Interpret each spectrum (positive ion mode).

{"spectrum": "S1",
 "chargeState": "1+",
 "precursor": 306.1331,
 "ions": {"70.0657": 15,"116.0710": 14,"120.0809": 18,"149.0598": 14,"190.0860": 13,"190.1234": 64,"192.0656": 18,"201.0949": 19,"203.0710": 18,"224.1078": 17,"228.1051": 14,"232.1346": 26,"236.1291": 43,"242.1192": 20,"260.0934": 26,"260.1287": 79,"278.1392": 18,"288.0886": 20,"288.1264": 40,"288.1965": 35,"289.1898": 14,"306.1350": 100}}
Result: Tentative composition C16H20NO5+. Confidence 0.72. Retention time: 8.9 min.
Peaks: 306.1350 = C16H20NO5+ (precursor); 278.1392 = C15H20NO4+ (loss of CO); 260.1287 = C15H18NO3+ (loss of CH2O2); 260.0934 = C14H14NO4+ (loss of C2H6O); 242.1192 = C15H16NO2+ (loss of CH2O2 + H2O); 236.1291 = C13H18NO3+ (loss of C3H2O2); 232.1346 = C14H18NO2+ (loss of C2H2O3); 224.1078 = C15H14NO+ (loss of CH6O4); 203.0710 = C12H11O3+; 192.0656 = C10H10NO3+; 190.1234 = C12H16NO+; 149.0598 = C9H9O2+; 120.0809 = C8H10N+; 116.0710 = C5H10NO2+; 70.0657 = C4H8N+

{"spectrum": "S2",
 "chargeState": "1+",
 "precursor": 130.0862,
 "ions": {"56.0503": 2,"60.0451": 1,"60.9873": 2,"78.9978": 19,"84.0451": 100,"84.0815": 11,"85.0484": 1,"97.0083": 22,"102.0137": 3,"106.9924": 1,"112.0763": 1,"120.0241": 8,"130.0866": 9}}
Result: Composition C6H12NO2+; not identified further. Confidence 1.00. Retention time: 9.0 min.
Peaks: 130.0866 = C6H12NO2+ (precursor); 84.0815 = C5H10N+ (loss of CH2O2); 84.0451 = C4H6NO+ (loss of C2H6O)

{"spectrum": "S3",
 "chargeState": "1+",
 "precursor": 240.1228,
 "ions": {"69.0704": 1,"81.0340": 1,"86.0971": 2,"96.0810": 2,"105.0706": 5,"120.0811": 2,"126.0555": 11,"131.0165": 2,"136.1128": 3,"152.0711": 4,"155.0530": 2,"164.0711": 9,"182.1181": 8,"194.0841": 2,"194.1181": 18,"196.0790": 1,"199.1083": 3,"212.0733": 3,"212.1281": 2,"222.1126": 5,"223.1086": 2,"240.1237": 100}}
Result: Composition C12H18NO4+; not identified further. Confidence 0.99. Retention time: 9.0 min.
Peaks: 240.1237 = C12H18NO4+ (precursor); 222.1126 = C12H16NO3+ (loss of H2O); 194.1181 = C11H16NO2+ (loss of CH2O2); 182.1181 = C10H16NO2+ (loss of C2H2O2); 164.0711 = C9H10NO2+ (loss of C3H8O2); 152.0711 = C8H10NO2+ (loss of C4H8O2); 136.1128 = C9H14N+; 126.0555 = C6H8NO2+; 120.0811 = C8H10N+; 105.0706 = C8H9+; 96.0810 = C6H10N+; 86.0971 = C5H12N+; 81.0340 = C5H5O+; 69.0704 = C5H9+

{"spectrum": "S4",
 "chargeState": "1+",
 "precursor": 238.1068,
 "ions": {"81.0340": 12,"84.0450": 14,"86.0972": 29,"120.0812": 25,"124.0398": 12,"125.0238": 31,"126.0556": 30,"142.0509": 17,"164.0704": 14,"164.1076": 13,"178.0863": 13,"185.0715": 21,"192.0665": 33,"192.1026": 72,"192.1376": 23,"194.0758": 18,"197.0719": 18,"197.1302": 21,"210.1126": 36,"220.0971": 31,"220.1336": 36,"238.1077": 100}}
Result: Composition C12H16NO4+; not identified further. Confidence 0.94. Retention time: 9.0 min.
Peaks: 238.1077 = C12H16NO4+ (precursor); 220.0971 = C12H14NO3+ (loss of H2O); 210.1126 = C11H16NO3+ (loss of CO); 192.1026 = C11H14NO2+ (loss of CH2O2); 192.0665 = C10H10NO3+ (loss of C2H6O); 178.0863 = C10H12NO2+ (loss of C2H4O2); 164.1076 = C10H14NO+ (loss of C2H2O3); 164.0704 = C9H10NO2+ (loss of C3H6O2); 142.0509 = C6H8NO3+ (loss of C6H8O); 126.0556 = C6H8NO2+; 125.0238 = C6H5O3+; 124.0398 = C6H6NO2+; 120.0812 = C8H10N+; 86.0972 = C5H12N+; 84.0450 = C4H6NO+; 81.0340 = C5H5O+
Structure candidates for C12H15NO4 [M+H]+, most likely first: CC1=CC(=O)C2(OC2C(=O)CC(C)C)C(=O)N1: 0.09; CC(=O)C1=C(C)NC(C)=C(C(C)=O)C1C(=O)O: 0.06; other: 0.85

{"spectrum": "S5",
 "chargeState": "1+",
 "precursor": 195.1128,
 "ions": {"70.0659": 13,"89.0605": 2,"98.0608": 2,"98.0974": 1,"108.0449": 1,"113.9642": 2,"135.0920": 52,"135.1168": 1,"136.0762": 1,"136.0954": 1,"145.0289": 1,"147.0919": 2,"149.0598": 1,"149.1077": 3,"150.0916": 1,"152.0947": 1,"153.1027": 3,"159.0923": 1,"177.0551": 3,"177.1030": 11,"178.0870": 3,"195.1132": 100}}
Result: Composition C10H15N2O2+; not identified further. Confidence 0.99. Retention time: 9.0 min.
Peaks: 195.1132 = C10H15N2O2+ (precursor); 178.0870 = C10H12NO2+ (loss of NH3); 177.1030 = C10H13N2O+ (loss of H2O); 153.1027 = C8H13N2O+ (loss of C2H2O); 149.1077 = C9H13N2+ (loss of CH2O2); 135.0920 = C8H11N2+ (loss of C2H4O2); 98.0608 = C5H8NO+ (loss of C5H7NO); 70.0659 = C4H8N+

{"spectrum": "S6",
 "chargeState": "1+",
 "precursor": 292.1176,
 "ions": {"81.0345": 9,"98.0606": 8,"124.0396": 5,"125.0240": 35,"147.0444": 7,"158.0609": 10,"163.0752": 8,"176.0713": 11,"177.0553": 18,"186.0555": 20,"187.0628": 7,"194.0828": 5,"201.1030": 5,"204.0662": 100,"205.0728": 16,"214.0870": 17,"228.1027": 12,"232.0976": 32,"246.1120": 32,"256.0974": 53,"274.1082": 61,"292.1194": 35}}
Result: Composition C15H18NO5+; not identified further. Confidence 1.00. Retention time: 9.0 min.
Peaks: 292.1194 = C15H18NO5+ (precursor); 274.1082 = C15H16NO4+ (loss of H2O); 256.0974 = C15H14NO3+ (loss of 2 H2O); 232.0976 = C13H14NO3+ (loss of C2H4O2); 228.1027 = C14H14NO2+ (loss of CH2O2 + H2O); 214.0870 = C13H12NO2+ (loss of C2H6O3); 204.0662 = C11H10NO3+ (loss of C4H8O2); 194.0828 = C10H12NO3+ (loss of C5H6O2); 186.0555 = C11H8NO2+; 177.0553 = C10H9O3+; 176.0713 = C10H10NO2+; 163.0752 = C10H11O2+; 158.0609 = C10H8NO+; 147.0444 = C9H7O2+; 125.0240 = C6H5O3+; 124.0396 = C6H6NO2+; 98.0606 = C5H8NO+; 81.0345 = C5H5O+

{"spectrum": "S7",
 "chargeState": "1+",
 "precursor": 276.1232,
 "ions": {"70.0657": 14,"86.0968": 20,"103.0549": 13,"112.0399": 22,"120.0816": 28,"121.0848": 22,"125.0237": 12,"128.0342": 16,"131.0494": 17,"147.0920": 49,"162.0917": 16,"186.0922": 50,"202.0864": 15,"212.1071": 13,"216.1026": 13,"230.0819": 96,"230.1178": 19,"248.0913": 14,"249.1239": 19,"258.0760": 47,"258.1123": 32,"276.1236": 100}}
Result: Composition C15H18NO4+; not identified further. Confidence 0.99. Retention time: 9.0 min.
Peaks: 276.1236 = C15H18NO4+ (precursor); 230.1178 = C14H16NO2+ (loss of CH2O2); 230.0819 = C13H12NO3+ (loss of C2H6O); 216.1026 = C13H14NO2+ (loss of C2H4O2); 212.1071 = C14H14NO+ (loss of CH2O2 + H2O); 202.0864 = C12H12NO2+ (loss of C3H6O2); 186.0922 = C12H12NO+ (loss of C3H6O3); 162.0917 = C10H12NO+; 131.0494 = C9H7O+; 128.0342 = C5H6NO3+; 125.0237 = C6H5O3+; 120.0816 = C8H10N+; 112.0399 = C5H6NO2+; 103.0549 = C8H7+; 86.0968 = C5H12N+; 70.0657 = C4H8N+

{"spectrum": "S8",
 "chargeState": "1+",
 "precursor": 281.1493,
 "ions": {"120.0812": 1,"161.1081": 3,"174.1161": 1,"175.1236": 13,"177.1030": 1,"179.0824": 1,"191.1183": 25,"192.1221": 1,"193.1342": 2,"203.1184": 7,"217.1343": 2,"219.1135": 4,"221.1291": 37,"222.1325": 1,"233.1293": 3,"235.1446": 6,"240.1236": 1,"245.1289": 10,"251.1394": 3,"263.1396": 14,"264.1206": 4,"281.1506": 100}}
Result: Composition C14H21N2O4+; not identified further. Confidence 0.99. Retention time: 9.0 min.
Peaks: 281.1506 = C14H21N2O4+ (precursor); 263.1396 = C14H19N2O3+ (loss of H2O); 251.1394 = C13H19N2O3+ (loss of CH2O); 245.1289 = C14H17N2O2+ (loss of 2 H2O); 235.1446 = C13H19N2O2+ (loss of CH2O2); 233.1293 = C13H17N2O2+ (loss of CH4O2); 221.1291 = C12H17N2O2+ (loss of C2H4O2); 219.1135 = C12H15N2O2+ (loss of C2H6O2); 217.1343 = C13H17N2O+ (loss of CH2O2 + H2O); 203.1184 = C12H15N2O+ (loss of C2H6O3); 193.1342 = C11H17N2O+ (loss of C3H4O3); 191.1183 = C11H15N2O+ (loss of C3H6O3); 175.1236 = C11H15N2+; 161.1081 = C10H13N2+

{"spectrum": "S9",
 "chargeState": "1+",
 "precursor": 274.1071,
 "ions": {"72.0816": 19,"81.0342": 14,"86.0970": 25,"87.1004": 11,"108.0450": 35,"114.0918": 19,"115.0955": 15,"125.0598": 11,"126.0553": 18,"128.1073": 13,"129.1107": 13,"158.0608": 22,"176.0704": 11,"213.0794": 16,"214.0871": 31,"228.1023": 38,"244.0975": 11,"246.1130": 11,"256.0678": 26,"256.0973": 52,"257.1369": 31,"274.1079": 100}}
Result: Composition C15H16NO4+; not identified further. Confidence 1.00. Retention time: 9.1 min.
Peaks: 274.1079 = C15H16NO4+ (precursor); 256.0973 = C15H14NO3+ (loss of H2O); 246.1130 = C14H16NO3+ (loss of CO); 244.0975 = C14H14NO3+ (loss of CH2O); 228.1023 = C14H14NO2+ (loss of CH2O2); 214.0871 = C13H12NO2+ (loss of C2H4O2); 213.0794 = C13H11NO2+•; 176.0704 = C10H10NO2+ (loss of C5H6O2); 158.0608 = C10H8NO+; 126.0553 = C6H8NO2+; 125.0598 = C7H9O2+; 108.0450 = C6H6NO+; 81.0342 = C5H5O+; 72.0816 = C4H10N+

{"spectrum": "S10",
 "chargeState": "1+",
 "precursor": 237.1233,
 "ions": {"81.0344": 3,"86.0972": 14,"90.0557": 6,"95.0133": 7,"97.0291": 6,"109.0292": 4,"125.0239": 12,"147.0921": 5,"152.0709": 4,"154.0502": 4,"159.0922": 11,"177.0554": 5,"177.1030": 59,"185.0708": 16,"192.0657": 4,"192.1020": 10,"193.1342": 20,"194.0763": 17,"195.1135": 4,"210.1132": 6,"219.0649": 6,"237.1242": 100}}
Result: Composition C12H17N2O3+; not identified further. Confidence 0.99. Retention time: 9.1 min.
Peaks: 237.1242 = C12H17N2O3+ (precursor); 210.1132 = C11H16NO3+ (loss of HCN); 195.1135 = C10H15N2O2+ (loss of C2H2O); 193.1342 = C11H17N2O+ (loss of CO2); 192.1020 = C11H14NO2+ (loss of CH3NO); 192.0657 = C10H10NO3+ (loss of C2H7N); 185.0708 = C11H9N2O+ (loss of CH8O2); 177.1030 = C10H13N2O+ (loss of C2H4O2); 177.0554 = C10H9O3+ (loss of C2H8N2); 159.0922 = C10H11N2+ (loss of C2H6O3); 154.0502 = C7H8NO3+ (loss of C5H9N); 152.0709 = C8H10NO2+ (loss of C4H7NO); 147.0921 = C9H11N2+ (loss of C3H6O3); 125.0239 = C6H5O3+; 109.0292 = C6H5O2+; 97.0291 = C5H5O2+; 95.0133 = C5H3O2+; 90.0557 = C3H8NO2+; 86.0972 = C5H12N+; 81.0344 = C5H5O+

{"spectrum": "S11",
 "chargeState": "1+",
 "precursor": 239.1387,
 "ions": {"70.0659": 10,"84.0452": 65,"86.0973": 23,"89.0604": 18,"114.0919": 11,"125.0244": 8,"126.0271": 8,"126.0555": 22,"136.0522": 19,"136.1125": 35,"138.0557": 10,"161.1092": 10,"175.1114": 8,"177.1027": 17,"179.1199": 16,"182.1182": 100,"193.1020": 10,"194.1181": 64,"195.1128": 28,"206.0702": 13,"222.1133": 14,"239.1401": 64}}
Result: Composition C12H19N2O3+; not identified further. Confidence 0.99. Retention time: 9.1 min.
Peaks: 239.1401 = C12H19N2O3+ (precursor); 222.1133 = C12H16NO3+ (loss of NH3); 195.1128 = C10H15N2O2+ (loss of C2H4O); 194.1181 = C11H16NO2+ (loss of CH3NO); 182.1182 = C10H16NO2+ (loss of C2H3NO); 177.1027 = C10H13N2O+ (loss of C2H6O2); 138.0557 = C7H8NO2+; 136.1125 = C9H14N+; 136.0522 = C8H8O2+•; 126.0555 = C6H8NO2+; 125.0244 = C6H5O3+; 114.0919 = C6H12NO+; 86.0973 = C5H12N+; 84.0452 = C4H6NO+; 70.0659 = C4H8N+

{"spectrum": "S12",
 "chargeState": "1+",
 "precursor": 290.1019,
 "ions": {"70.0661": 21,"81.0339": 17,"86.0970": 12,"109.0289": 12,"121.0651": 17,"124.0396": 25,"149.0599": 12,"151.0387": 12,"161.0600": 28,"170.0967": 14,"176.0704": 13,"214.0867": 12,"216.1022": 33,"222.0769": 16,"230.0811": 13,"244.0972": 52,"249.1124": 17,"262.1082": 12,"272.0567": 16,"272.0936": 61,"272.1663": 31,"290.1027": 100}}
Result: Composition C15H16NO5+; not identified further. Confidence 0.98. Retention time: 9.1 min.
Peaks: 290.1027 = C15H16NO5+ (precursor); 272.0936 = C15H14NO4+ (loss of H2O); 262.1082 = C14H16NO4+ (loss of CO); 244.0972 = C14H14NO3+ (loss of CH2O2); 222.0769 = C11H12NO4+ (loss of C4H4O); 216.1022 = C13H14NO2+ (loss of C2H2O3); 214.0867 = C13H12NO2+ (loss of C2H4O3); 170.0967 = C12H12N+; 161.0600 = C10H9O2+; 151.0387 = C8H7O3+; 149.0599 = C9H9O2+; 124.0396 = C6H6NO2+; 121.0651 = C8H9O+; 109.0289 = C6H5O2+; 81.0339 = C5H5O+; 70.0661 = C4H8N+

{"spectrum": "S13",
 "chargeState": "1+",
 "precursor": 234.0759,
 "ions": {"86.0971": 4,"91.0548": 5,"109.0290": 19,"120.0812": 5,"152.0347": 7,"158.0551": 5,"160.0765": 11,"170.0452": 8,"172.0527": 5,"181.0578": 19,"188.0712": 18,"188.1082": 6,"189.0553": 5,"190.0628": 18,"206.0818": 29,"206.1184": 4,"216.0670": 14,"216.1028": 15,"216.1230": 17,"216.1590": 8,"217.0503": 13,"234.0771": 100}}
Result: Composition C12H12NO4+; not identified further. Confidence 1.00. Retention time: 9.1 min.
Peaks: 234.0771 = C12H12NO4+ (precursor); 217.0503 = C12H9O4+ (loss of NH3); 216.0670 = C12H10NO3+ (loss of H2O); 206.0818 = C11H12NO3+ (loss of CO); 190.0628 = C11H10O3+•; 189.0553 = C11H9O3+ (loss of CH3NO); 188.0712 = C11H10NO2+ (loss of CH2O2); 172.0527 = C11H8O2+•; 170.0452 = C7H8NO4+ (loss of C5H4); 160.0765 = C10H10NO+ (loss of C2H2O3); 152.0347 = C7H6NO3+ (loss of C5H6O); 120.0812 = C8H10N+; 109.0290 = C6H5O2+; 91.0548 = C7H7+

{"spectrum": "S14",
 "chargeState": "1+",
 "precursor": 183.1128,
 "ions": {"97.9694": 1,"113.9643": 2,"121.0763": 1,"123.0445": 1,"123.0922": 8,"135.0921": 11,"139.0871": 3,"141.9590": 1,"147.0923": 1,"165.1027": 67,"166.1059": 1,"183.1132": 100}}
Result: Composition C9H15N2O2+; not identified further. Confidence 0.99. Retention time: 9.1 min.
Peaks: 183.1132 = C9H15N2O2+ (precursor); 165.1027 = C9H13N2O+ (loss of H2O); 139.0871 = C7H11N2O+ (loss of C2H4O); 135.0921 = C8H11N2+ (loss of CH4O2); 123.0922 = C7H11N2+ (loss of C2H4O2)

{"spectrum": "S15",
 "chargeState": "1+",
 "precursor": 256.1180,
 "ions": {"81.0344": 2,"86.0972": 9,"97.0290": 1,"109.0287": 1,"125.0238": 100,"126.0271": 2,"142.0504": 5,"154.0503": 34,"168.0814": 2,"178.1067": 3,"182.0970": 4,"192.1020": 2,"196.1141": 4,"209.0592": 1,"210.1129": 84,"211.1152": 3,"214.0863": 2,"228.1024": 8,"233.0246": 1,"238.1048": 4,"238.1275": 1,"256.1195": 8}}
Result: Likely formula C12H17NO5 ([M+H]+, ion C12H18NO5+). Class: Carboxylic acids and derivatives. Confidence 1.00. Retention time: 9.2 min.
Peaks: 256.1195 = C12H18NO5+ (precursor); 210.1129 = C11H16NO3+ (loss of CH2O2); 154.0503 = C7H8NO3+; 142.0504 = C6H8NO3+; 125.0238 = C6H5O3+; 86.0972 = C5H12N+

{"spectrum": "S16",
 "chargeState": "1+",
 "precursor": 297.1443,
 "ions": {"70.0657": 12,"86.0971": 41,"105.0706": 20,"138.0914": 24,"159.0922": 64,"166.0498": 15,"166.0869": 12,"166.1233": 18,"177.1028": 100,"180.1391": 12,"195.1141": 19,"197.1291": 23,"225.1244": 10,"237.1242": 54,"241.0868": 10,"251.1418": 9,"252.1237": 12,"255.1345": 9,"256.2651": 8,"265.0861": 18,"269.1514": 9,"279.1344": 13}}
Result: Composition C14H21N2O5+; not identified further. Confidence 0.99. Retention time: 9.2 min.
Peaks: 279.1344 = C14H19N2O4+ (loss of H2O); 269.1514 = C13H21N2O4+ (loss of CO); 255.1345 = C12H19N2O4+ (loss of C2H2O); 252.1237 = C13H18NO4+ (loss of CH3NO); 237.1242 = C12H17N2O3+ (loss of C2H4O2); 225.1244 = C11H17N2O3+ (loss of C3H4O2); 197.1291 = C10H17N2O2+; 195.1141 = C10H15N2O2+; 180.1391 = C11H18NO+; 177.1028 = C10H13N2O+; 166.1233 = C10H16NO+; 166.0869 = C9H12NO2+; 166.0498 = C8H8NO3+; 159.0922 = C10H11N2+; 138.0914 = C8H12NO+; 105.0706 = C8H9+; 86.0971 = C5H12N+; 70.0657 = C4H8N+

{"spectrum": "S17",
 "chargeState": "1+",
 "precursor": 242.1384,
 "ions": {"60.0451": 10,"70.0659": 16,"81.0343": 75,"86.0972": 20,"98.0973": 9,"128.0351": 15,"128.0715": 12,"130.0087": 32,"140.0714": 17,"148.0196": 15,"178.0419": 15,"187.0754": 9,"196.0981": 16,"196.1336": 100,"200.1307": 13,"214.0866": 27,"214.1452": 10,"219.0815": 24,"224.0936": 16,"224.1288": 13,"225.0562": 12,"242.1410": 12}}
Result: Composition C12H20NO4+; not identified further. Class: Carboxylic acids and derivatives. Confidence 1.00. Retention time: 9.2 min.
Peaks: 242.1410 = C12H20NO4+ (precursor); 224.1288 = C12H18NO3+ (loss of H2O); 214.1452 = C11H20NO3+ (loss of CO); 196.1336 = C11H18NO2+ (loss of CH2O2); 196.0981 = C10H14NO3+ (loss of C2H6O); 140.0714 = C7H10NO2+; 128.0715 = C6H10NO2+; 128.0351 = C5H6NO3+; 98.0973 = C6H12N+; 86.0972 = C5H12N+; 81.0343 = C5H5O+; 70.0659 = C4H8N+; 60.0451 = C2H6NO+

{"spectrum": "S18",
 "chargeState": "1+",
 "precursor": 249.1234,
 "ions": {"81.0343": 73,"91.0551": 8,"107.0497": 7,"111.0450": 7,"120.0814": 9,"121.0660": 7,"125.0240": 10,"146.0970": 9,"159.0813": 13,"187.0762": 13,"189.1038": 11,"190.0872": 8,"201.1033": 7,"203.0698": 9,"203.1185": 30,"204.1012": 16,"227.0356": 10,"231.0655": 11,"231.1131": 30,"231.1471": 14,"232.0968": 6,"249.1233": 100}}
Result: Likely formula C13H16N2O3 ([M+H]+, ion C13H17N2O3+). Confidence 0.83. Retention time: 9.2 min.
Peaks: 249.1233 = C13H17N2O3+ (precursor); 231.1131 = C13H15N2O2+ (loss of H2O); 203.1185 = C12H15N2O+ (loss of CH2O2); 201.1033 = C12H13N2O+ (loss of CH4O2); 190.0872 = C11H12NO2+ (loss of C2H5NO); 189.1038 = C11H13N2O+ (loss of C2H4O2); 187.0762 = C12H11O2+ (loss of CH6N2O); 159.0813 = C11H11O+ (loss of C2H6N2O2); 146.0970 = C10H12N+; 125.0240 = C6H5O3+; 121.0660 = C8H9O+; 120.0814 = C8H10N+; 111.0450 = C6H7O2+; 107.0497 = C7H7O+; 91.0551 = C7H7+; 81.0343 = C5H5O+
Structure candidates for C13H13NO3 [M+NH4]+, most likely first: 2-(furan-2-ylmethylamino)-2-phenylacetic acid, O=C(O)C(NCc1ccco1)c1ccccc1: 0.15; other: 0.85

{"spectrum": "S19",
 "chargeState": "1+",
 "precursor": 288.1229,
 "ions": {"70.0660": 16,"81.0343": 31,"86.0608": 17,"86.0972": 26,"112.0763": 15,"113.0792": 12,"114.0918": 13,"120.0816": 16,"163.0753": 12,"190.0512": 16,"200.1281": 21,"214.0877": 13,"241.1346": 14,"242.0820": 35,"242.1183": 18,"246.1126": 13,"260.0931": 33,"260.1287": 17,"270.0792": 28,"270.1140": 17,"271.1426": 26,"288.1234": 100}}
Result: Composition C16H18NO4+; not identified further. Confidence 0.99. Retention time: 9.3 min.
Peaks: 288.1234 = C16H18NO4+ (precursor); 270.1140 = C16H16NO3+ (loss of H2O); 260.1287 = C15H18NO3+ (loss of CO); 260.0931 = C14H14NO4+ (loss of C2H4); 246.1126 = C14H16NO3+ (loss of C2H2O); 242.1183 = C15H16NO2+ (loss of CH2O2); 242.0820 = C14H12NO3+ (loss of C2H6O); 214.0877 = C13H12NO2+ (loss of C3H6O2); 190.0512 = C10H8NO3+ (loss of C6H10O); 163.0753 = C10H11O2+; 120.0816 = C8H10N+; 114.0918 = C6H12NO+; 112.0763 = C6H10NO+; 86.0972 = C5H12N+; 86.0608 = C4H8NO+; 81.0343 = C5H5O+; 70.0660 = C4H8N+

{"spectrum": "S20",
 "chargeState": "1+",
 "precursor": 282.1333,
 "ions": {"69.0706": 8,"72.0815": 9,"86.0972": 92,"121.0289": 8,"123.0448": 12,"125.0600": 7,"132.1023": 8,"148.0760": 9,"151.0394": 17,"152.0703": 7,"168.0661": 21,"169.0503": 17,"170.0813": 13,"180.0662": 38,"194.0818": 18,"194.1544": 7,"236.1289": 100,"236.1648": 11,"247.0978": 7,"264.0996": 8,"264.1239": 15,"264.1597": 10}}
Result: Likely formula C14H19NO5 ([M+H]+, ion C14H20NO5+). Class: Carboxylic acids and derivatives. Confidence 0.96. Retention time: 9.3 min.
Peaks: 264.1239 = C14H18NO4+ (loss of H2O); 247.0978 = C14H15O4+ (loss of H2O + NH3); 236.1289 = C13H18NO3+ (loss of CH2O2); 194.1544 = C12H20NO+ (loss of C2O4); 194.0818 = C10H12NO3+ (loss of C4H8O2); 180.0662 = C9H10NO3+; 170.0813 = C8H12NO3+; 169.0503 = C8H9O4+; 168.0661 = C8H10NO3+; 152.0703 = C8H10NO2+; 151.0394 = C8H7O3+; 148.0760 = C9H10NO+; 132.1023 = C6H14NO2+; 125.0600 = C7H9O2+; 123.0448 = C7H7O2+; 121.0289 = C7H5O2+; 86.0972 = C5H12N+; 72.0815 = C4H10N+; 69.0706 = C5H9+

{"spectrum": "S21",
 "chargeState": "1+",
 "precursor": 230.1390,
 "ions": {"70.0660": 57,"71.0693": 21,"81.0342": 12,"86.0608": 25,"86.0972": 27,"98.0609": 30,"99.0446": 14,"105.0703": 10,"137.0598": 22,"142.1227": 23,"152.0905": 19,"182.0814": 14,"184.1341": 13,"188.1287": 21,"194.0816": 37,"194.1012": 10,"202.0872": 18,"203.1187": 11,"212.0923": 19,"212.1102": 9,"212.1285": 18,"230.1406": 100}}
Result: Composition C11H20NO4+; not identified further. Confidence 0.92. Retention time: 9.3 min.
Peaks: 230.1406 = C11H20NO4+ (precursor); 212.1285 = C11H18NO3+ (loss of H2O); 188.1287 = C9H18NO3+ (loss of C2H2O); 184.1341 = C10H18NO2+ (loss of CH2O2); 182.0814 = C9H12NO3+ (loss of C2H8O); 142.1227 = C8H16NO+ (loss of C3H4O3); 137.0598 = C8H9O2+ (loss of C3H11NO2); 105.0703 = C8H9+; 99.0446 = C5H7O2+; 98.0609 = C5H8NO+; 86.0972 = C5H12N+; 86.0608 = C4H8NO+; 81.0342 = C5H5O+; 70.0660 = C4H8N+

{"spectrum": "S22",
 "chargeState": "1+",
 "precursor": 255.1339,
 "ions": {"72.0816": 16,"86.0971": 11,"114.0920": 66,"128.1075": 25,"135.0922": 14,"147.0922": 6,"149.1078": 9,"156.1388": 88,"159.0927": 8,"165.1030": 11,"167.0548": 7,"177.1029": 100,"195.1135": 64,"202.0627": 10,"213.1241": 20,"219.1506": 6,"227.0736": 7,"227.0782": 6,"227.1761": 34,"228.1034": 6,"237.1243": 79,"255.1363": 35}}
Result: Likely formula C12H18N2O4 ([M+H]+, ion C12H19N2O4+). Confidence 0.89. Retention time: 9.3 min.
Peaks: 255.1363 = C12H19N2O4+ (precursor); 237.1243 = C12H17N2O3+ (loss of H2O); 213.1241 = C10H17N2O3+ (loss of C2H2O); 195.1135 = C10H15N2O2+ (loss of C2H4O2); 177.1029 = C10H13N2O+ (loss of C2H6O3); 165.1030 = C9H13N2O+ (loss of C3H6O3); 159.0927 = C10H11N2+ (loss of C2H8O4); 156.1388 = C9H18NO+ (loss of C3HNO3); 149.1078 = C9H13N2+; 147.0922 = C9H11N2+; 135.0922 = C8H11N2+; 128.1075 = C7H14NO+; 114.0920 = C6H12NO+; 86.0971 = C5H12N+; 72.0816 = C4H10N+

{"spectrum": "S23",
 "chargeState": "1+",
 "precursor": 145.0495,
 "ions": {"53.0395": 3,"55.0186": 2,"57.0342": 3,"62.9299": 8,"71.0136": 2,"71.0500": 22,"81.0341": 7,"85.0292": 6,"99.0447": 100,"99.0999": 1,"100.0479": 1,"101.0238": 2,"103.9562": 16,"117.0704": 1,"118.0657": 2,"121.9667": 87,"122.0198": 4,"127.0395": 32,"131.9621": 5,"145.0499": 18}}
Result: Composition C6H9O4+; not identified further. Confidence 0.99. Retention time: 9.3 min.
Peaks: 145.0499 = C6H9O4+ (precursor); 127.0395 = C6H7O3+ (loss of H2O); 99.0447 = C5H7O2+ (loss of CH2O2); 85.0292 = C4H5O2+ (loss of C2H4O2); 81.0341 = C5H5O+ (loss of CH2O2 + H2O); 71.0500 = C4H7O+ (loss of C2H2O3)

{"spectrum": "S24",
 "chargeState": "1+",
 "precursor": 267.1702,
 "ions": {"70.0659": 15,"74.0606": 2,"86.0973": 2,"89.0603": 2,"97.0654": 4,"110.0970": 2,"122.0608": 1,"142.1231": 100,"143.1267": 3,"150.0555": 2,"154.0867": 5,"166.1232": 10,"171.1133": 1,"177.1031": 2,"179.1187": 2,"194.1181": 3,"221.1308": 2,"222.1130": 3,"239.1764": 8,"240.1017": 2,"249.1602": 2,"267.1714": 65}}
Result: Composition C14H23N2O3+; not identified further. Class: Carboxylic acids and derivatives. Confidence 0.99. Retention time: 9.3 min.
Peaks: 267.1714 = C14H23N2O3+ (precursor); 239.1764 = C13H23N2O2+ (loss of CO); 166.1232 = C10H16NO+; 154.0867 = C8H12NO2+; 142.1231 = C8H16NO+; 97.0654 = C6H9O+; 70.0659 = C4H8N+

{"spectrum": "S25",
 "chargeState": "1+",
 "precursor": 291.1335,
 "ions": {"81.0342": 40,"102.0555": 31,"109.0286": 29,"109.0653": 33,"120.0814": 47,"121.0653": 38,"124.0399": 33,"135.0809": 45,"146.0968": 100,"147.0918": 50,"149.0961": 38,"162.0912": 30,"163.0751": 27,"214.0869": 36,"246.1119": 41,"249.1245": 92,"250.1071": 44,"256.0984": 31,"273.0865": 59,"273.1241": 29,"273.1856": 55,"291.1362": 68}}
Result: Composition C15H19N2O4+; not identified further. Confidence 1.00. Retention time: 9.3 min.
Peaks: 291.1362 = C15H19N2O4+ (precursor); 273.1241 = C15H17N2O3+ (loss of H2O); 256.0984 = C15H14NO3+ (loss of H2O + NH3); 249.1245 = C13H17N2O3+ (loss of C2H2O); 214.0869 = C13H12NO2+ (loss of C2H7NO2); 163.0751 = C10H11O2+; 162.0912 = C10H12NO+; 149.0961 = C10H13O+; 147.0918 = C9H11N2+; 146.0968 = C10H12N+; 135.0809 = C9H11O+; 124.0399 = C6H6NO2+; 121.0653 = C8H9O+; 120.0814 = C8H10N+; 109.0653 = C7H9O+; 109.0286 = C6H5O2+; 102.0555 = C4H8NO2+; 81.0342 = C5H5O+

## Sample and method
Source given for the study: cereal vinegar sediment (food)
Acquired on: Q Exactive HF-X
Run details: method: positive mode, HSS T3, Q Exactive HF-X; material: cereal vinegar sediment; extract: 80% methanol
Study: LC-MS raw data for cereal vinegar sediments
Tags: cereal vinegar sediment, LC-MS
MassIVE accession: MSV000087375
